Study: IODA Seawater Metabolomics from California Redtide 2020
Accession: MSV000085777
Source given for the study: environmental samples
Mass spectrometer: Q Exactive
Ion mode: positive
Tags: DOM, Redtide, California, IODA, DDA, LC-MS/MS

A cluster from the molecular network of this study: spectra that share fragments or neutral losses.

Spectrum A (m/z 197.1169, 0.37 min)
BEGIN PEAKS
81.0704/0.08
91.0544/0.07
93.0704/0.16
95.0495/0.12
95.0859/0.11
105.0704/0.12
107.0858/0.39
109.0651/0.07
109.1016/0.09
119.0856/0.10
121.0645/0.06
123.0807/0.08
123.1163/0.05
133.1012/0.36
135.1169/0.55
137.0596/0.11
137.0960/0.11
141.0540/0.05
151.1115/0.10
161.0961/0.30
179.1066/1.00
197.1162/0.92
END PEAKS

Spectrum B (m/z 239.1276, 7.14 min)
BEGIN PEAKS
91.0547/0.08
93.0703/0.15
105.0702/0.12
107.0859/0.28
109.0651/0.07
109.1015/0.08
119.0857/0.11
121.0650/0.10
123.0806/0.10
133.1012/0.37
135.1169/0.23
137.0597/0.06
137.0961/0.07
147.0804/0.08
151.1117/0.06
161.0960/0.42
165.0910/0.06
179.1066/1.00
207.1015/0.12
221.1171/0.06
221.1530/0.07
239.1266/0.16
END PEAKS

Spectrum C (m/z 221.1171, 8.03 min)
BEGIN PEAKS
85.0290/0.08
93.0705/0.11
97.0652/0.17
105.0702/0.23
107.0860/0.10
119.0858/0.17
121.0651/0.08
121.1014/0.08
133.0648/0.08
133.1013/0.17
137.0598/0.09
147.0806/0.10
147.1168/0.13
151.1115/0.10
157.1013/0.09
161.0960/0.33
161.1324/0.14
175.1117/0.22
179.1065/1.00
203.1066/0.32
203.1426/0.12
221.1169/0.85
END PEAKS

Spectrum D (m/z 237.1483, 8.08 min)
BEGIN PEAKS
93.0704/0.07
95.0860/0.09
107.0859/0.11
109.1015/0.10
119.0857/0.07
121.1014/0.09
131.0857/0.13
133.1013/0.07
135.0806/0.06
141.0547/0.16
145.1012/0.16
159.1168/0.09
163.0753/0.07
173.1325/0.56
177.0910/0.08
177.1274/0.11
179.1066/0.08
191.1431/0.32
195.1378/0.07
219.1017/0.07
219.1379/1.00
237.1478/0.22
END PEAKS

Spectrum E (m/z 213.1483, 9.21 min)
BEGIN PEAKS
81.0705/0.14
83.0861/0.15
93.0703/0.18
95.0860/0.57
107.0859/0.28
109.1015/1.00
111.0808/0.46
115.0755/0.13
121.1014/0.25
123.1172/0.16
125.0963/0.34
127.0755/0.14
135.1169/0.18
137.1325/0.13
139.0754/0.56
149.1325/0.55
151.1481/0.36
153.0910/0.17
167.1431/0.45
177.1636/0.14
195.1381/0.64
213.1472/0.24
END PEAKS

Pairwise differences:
D - A: 40.0314 (+C3H4)
B - A: 42.0107 (+C2H2O)
E - A: 16.0314 (+CH4)
C - A: 24.0002 (+C2)

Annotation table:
A: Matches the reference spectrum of Loliolide. Formula C11H16O3, ion [M+H]+, structure C12(C)CC(O)CC(C)(C)C1=CC(=O)O2.
D: Likely formula C14H20O3 ([M+H]+, ion C14H21O3+).
B: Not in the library, but it fragments like Loliolide (CC1(C)CC(O)CC2(C)OC(=O)C=C12) offset by +42.0106 = +C2H2O. Ion C13H19O4+, neutral C13H18O4. Reads as an acetyl group added. The formula is firmer than the structure.
E: Ion formula C12H21O3+; adduct and structure open.
C: Likely formula C13H16O3 ([M+H]+, ion C13H17O3+).
